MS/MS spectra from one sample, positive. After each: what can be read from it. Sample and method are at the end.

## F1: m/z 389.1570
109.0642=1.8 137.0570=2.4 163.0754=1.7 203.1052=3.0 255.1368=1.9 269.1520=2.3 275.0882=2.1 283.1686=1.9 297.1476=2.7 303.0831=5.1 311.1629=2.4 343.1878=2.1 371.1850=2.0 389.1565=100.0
Likely formula C19H26O7 ([M+Na]+, ion C19H26NaO7+). RT 829 s.
Assigned peaks: 109.0642: C7H9O+ | 137.0570: C6H10NaO2+ | 163.0754: C10H11O2+ | 255.1368: C17H19O2+ | 275.0882: C13H16NaO5+ | 297.1476: C19H21O3+ (H5NaO4 lost) | 303.0831: C14H16NaO6+ (C5H10O lost) | 389.1565: C19H26NaO7+ (precursor)

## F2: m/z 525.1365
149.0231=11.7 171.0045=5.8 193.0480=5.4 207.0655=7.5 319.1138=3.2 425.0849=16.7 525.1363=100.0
Likely formula C25H26O11 ([M+Na]+, ion C25H26NaO11+). RT 864 s.
Assigned peaks: 149.0231: C8H5O3+ | 207.0655: C11H11O4+ | 319.1138: C15H20NaO6+ | 525.1363: C25H26NaO11+ (precursor)

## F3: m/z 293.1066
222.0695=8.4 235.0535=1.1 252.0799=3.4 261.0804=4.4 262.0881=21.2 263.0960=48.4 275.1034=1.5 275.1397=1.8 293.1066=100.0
C13H17N4O2S+ fits the precursor and fragments; [M+H]+ of C13H16N4O2S. Structure not assigned. RT 147 s.
Assigned peaks: 222.0695: C10H12N3OS+ (C3H5NO lost) | 252.0799: C11H14N3O2S+ (C2H3N lost) | 261.0804: C12H13N4OS+ (CH4O lost) | 262.0881: C12H14N4OS+• | 263.0960: C12H15N4OS+ (CH2O lost) | 293.1066: C13H17N4O2S+ (precursor)

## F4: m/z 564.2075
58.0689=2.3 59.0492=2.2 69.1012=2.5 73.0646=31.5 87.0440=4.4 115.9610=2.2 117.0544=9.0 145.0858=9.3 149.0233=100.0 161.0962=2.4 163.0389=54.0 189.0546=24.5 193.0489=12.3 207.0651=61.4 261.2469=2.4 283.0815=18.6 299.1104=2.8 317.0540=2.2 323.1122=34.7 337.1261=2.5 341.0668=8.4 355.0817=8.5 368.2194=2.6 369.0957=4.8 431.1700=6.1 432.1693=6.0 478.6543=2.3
Likely formula C27H30O12 ([M+NH4]+, ion C27H34NO12+). RT 977 s.
Assigned peaks: 73.0646: C4H9O+ | 87.0440: C4H7O2+ | 117.0544: C5H9O3+ | 145.0858: C7H13O3+ | 149.0233: C8H5O3+ | 163.0389: C9H7O3+ | 189.0546: C11H9O3+ | 193.0489: C10H9O4+ | 207.0651: C11H11O4+ | 283.0815: C13H15O7+ | 323.1122: C16H19O7+ | 355.0817: C19H15O7+ | 369.0957: C20H17O7+ | 431.1700: C23H27O8+

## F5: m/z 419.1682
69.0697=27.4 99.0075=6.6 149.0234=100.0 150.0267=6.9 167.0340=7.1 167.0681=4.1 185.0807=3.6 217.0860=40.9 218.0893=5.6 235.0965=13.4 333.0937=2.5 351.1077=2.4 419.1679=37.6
Ion formula C20H28NaO8+; adduct and structure open. Another ion of the same compound would help confirm this. RT 949 s.
Assigned peaks: 69.0697: C5H9+ | 99.0075: C4H3O3+ | 149.0234: C8H5O3+ | 167.0340: C8H7O4+ | 167.0681: C7H12NaO3+ | 217.0860: C13H13O3+ | 235.0965: C13H15O4+ | 419.1679: C20H28NaO8+ (precursor)

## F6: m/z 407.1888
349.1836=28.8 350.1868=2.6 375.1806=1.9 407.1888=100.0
Ion formula C16H32NaO10+; adduct and structure open. RT 51 s.
Assigned peaks: 349.1836: C14H30NaO8+ (C2H2O2 lost) | 407.1888: C16H32NaO10+ (precursor)

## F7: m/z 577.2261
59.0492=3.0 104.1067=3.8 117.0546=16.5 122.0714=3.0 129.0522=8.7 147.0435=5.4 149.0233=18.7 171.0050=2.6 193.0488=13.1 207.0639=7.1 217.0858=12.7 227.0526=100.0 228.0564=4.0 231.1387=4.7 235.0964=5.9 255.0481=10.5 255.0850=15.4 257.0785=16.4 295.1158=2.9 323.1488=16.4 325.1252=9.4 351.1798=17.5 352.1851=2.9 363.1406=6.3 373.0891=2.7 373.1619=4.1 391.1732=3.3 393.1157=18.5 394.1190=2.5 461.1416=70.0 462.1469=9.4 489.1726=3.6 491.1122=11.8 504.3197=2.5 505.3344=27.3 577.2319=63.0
Unassigned. RT 878 s.

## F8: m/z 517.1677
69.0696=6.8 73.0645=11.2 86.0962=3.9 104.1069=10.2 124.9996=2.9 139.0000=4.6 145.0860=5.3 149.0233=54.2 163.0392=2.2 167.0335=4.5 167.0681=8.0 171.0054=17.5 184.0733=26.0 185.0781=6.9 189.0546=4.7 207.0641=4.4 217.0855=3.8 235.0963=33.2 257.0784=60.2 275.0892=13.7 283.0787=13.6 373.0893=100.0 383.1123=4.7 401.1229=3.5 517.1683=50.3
Likely formula C24H30O11 ([M+Na]+, ion C24H30NaO11+). Likely class: Carboxylic acids and derivatives. RT 983 s.
Assigned peaks: 69.0696: C5H9+ | 73.0645: C4H9O+ | 139.0000: C4H4NaO4+ | 145.0860: C7H13O3+ | 149.0233: C8H5O3+ | 167.0335: C8H7O4+ | 167.0681: C7H12NaO3+ | 184.0733: C9H12O4+• | 189.0546: C11H9O3+ | 207.0641: C11H11O4+ | 235.0963: C13H15O4+ | 257.0784: C13H14NaO4+ | 275.0892: C13H16NaO5+ | 283.0787: C11H16NaO7+ | 373.0893: C17H18NaO8+ | 383.1123: C21H19O7+ | 517.1683: C24H30NaO11+ (precursor)

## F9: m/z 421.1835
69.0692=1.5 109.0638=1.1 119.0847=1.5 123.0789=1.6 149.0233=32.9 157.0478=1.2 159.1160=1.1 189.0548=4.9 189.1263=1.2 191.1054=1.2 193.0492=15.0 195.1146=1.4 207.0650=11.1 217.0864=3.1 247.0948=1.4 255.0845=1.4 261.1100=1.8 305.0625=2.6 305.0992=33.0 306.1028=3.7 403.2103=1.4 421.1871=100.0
No confident match or formula. RT 735 s.

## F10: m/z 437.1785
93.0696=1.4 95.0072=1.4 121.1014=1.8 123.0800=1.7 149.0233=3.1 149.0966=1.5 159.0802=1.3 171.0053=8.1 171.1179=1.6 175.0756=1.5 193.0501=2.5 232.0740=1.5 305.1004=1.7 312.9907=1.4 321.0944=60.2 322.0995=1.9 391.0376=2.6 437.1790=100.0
Likely formula C20H30O9 ([M+Na]+, ion C20H30NaO9+). Likely class: Benzene and substituted derivatives. RT 776 s.
Assigned peaks: 149.0233: C8H5O3+ | 193.0501: C10H9O4+ | 321.0944: C14H18NaO7+ | 437.1790: C20H30NaO9+ (precursor)
Possible structures for C20H30O9 [M+Na]+ (probability): CCOCCOCCOC(=O)c1ccccc1C(=O)OCCOCCOCCO (in silico), p=0.15 | CCC(CO)(CO)COC(=O)c1ccccc1C(=O)OCCOCCOCCO, p=0.15 | other, p=0.70

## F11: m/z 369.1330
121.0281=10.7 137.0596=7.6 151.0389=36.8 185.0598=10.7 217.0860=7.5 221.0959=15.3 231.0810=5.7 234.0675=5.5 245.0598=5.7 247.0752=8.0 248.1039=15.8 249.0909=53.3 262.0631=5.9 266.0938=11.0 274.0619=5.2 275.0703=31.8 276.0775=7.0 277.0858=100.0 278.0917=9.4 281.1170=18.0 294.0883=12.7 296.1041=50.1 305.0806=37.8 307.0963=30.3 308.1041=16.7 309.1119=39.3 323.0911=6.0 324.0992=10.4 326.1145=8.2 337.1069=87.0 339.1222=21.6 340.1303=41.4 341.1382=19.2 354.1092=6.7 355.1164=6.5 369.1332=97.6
Likely formula C21H20O6 ([M+H]+, ion C21H21O6+). RT 909 s.
Assigned peaks: 121.0281: C7H5O2+ | 137.0596: C8H9O2+ | 151.0389: C8H7O3+ | 185.0598: C12H9O2+ | 217.0860: C13H13O3+ | 221.0959: C16H13O+ | 231.0810: C17H11O+ | 247.0752: C17H11O2+ | 248.1039: C14H16O4+• | 249.0909: C17H13O2+ | 266.0938: C17H14O3+• | 275.0703: C18H11O3+ (C3H10O3 lost) | 277.0858: C18H13O3+ (C3H8O3 lost) | 281.1170: C18H17O3+ (C3H4O3 lost) | 294.0883: C18H14O4+• | 296.1041: C18H16O4+• | 305.0806: C19H13O4+ (C2H8O2 lost) | 307.0963: C19H15O4+ (C2H6O2 lost) | 308.1041: C19H16O4+• | 309.1119: C19H17O4+ (C2H4O2 lost) | 323.0911: C19H15O5+ (C2H6O lost) | 324.0992: C19H16O5+• | 337.1069: C20H17O5+ (CH4O lost) | 339.1222: C20H19O5+ (CH2O lost) | 340.1303: C20H20O5+• | 341.1382: C20H21O5+ (CO lost) | 355.1164: C20H19O6+ (CH2 lost) | 369.1332: C21H21O6+ (precursor)

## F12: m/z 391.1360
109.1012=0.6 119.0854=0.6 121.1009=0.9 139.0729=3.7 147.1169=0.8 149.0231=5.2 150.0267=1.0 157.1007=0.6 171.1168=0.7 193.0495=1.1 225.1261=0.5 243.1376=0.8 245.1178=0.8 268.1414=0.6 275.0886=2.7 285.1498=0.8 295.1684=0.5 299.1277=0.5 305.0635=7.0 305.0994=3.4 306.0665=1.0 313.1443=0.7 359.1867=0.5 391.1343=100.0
Likely formula C18H24O8 ([M+Na]+, ion C18H24NaO8+). RT 793 s.
Assigned peaks: 109.1012: C8H13+ | 119.0854: C9H11+ | 121.1009: C9H13+ | 139.0729: C6H12NaO2+ | 147.1169: C11H15+ | 149.0231: C8H5O3+ | 157.1007: C12H13+ | 171.1168: C13H15+ | 193.0495: C10H9O4+ | 243.1376: C16H19O2+ | 245.1178: C15H17O3+ | 275.0886: C13H16NaO5+ | 299.1277: C18H19O4+ (H5NaO4 lost) | 305.0635: C13H14NaO7+ (C5H10O lost) | 305.0994: C14H18NaO6+ (C4H6O2 lost) | 391.1343: C18H24NaO8+ (precursor)
Possible structures for C18H24O8 [M+Na]+ (probability): O=C1OCCOCCOCCOCCOCCOC(=O)c2cccc1c2, p=0.13 | O=C1OCCOCCOCCOCCOCCOC(=O)c2ccc1cc2, p=0.04 | O=C1OCCOCCOCCOCCOCCOC(=O)c2ccccc21 (in silico), p=0.03 | other, p=0.80

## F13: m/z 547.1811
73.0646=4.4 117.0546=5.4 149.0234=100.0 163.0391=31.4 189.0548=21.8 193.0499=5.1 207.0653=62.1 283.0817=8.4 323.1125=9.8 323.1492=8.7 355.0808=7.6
Best ion formula, uncertain: C27H31O12+. RT 979 s.
Assigned peaks: 73.0646: C4H9O+ | 117.0546: C5H9O3+ | 149.0234: C8H5O3+ | 163.0391: C9H7O3+ | 189.0548: C11H9O3+ | 193.0499: C10H9O4+ | 207.0653: C11H11O4+ | 283.0817: C13H15O7+ | 323.1125: C16H19O7+ | 323.1492: C17H23O6+ | 355.0808: C19H15O7+

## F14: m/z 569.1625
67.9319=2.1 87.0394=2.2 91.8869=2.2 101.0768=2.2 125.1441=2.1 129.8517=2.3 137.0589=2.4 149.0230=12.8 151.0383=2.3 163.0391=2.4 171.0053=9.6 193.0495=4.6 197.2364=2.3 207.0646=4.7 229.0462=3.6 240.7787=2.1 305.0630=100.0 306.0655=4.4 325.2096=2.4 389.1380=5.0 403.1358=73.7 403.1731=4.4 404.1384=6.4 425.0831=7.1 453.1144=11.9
Likely formula C27H30O12 ([M+Na]+, ion C27H30NaO12+). RT 981 s.
Assigned peaks: 149.0230: C8H5O3+ | 193.0495: C10H9O4+ | 207.0646: C11H11O4+ | 305.0630: C13H14NaO7+ | 389.1380: C24H21O5+ | 403.1358: C19H24NaO8+ | 425.0831: C20H18NaO9+ | 453.1144: C22H22NaO9+

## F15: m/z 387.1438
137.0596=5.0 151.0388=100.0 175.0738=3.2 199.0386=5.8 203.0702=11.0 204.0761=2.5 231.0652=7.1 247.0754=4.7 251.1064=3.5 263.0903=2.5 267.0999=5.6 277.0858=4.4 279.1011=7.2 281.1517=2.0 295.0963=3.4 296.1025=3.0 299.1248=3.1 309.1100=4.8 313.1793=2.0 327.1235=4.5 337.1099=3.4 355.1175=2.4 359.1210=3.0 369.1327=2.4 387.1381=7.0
Ion formula C21H23O7+; adduct and structure open. RT 581 s.
Assigned peaks: 137.0596: C8H9O2+ | 151.0388: C8H7O3+ | 199.0386: C12H7O3+ | 203.0702: C12H11O3+ | 231.0652: C13H11O4+ | 277.0858: C18H13O3+ | 279.1011: C18H15O3+ | 327.1235: C19H19O5+ (C2H4O2 lost)

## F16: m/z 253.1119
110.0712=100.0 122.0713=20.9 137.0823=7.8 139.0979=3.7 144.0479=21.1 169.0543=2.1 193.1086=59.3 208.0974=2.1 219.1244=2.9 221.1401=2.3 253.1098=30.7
Precursor ion composition C11H17N4OS+; no structure assigned. RT 65 s.
Assigned peaks: 110.0712: C5H8N3+ | 122.0713: C6H8N3+ | 137.0823: C6H9N4+ | 144.0479: C6H10NOS+ | 193.1086: C9H13N4O+ (C2H4S lost) | 253.1098: C11H17N4OS+ (precursor)

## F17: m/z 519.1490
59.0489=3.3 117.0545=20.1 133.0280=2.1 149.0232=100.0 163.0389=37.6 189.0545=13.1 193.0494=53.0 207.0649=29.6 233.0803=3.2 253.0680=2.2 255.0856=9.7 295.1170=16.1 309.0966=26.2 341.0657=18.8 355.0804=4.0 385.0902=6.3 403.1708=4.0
Ion formula C25H27O12+; adduct and structure open. RT 849 s.
Assigned peaks: 117.0545: C5H9O3+ | 149.0232: C8H5O3+ | 163.0389: C9H7O3+ | 189.0545: C11H9O3+ | 193.0494: C10H9O4+ | 207.0649: C11H11O4+ | 255.0856: C12H15O6+ | 295.1170: C15H19O6+ | 309.0966: C15H17O7+ | 341.0657: C18H13O7+ | 385.0902: C20H17O8+

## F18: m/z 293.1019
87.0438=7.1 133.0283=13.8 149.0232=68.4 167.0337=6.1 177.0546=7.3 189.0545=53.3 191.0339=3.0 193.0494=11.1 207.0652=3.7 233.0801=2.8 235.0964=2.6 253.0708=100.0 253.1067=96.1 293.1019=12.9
Ion formula C15H17O6+; adduct and structure open. RT 777 s.
Assigned peaks: 87.0438: C4H7O2+ | 133.0283: C8H5O2+ | 149.0232: C8H5O3+ | 167.0337: C8H7O4+ | 177.0546: C10H9O3+ | 189.0545: C11H9O3+ | 193.0494: C10H9O4+ | 253.0708: C12H13O6+ (C3H4 lost) | 293.1019: C15H17O6+ (precursor)

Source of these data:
Source given for the study: environmental samples
Acquired on: Q Exactive
Preparation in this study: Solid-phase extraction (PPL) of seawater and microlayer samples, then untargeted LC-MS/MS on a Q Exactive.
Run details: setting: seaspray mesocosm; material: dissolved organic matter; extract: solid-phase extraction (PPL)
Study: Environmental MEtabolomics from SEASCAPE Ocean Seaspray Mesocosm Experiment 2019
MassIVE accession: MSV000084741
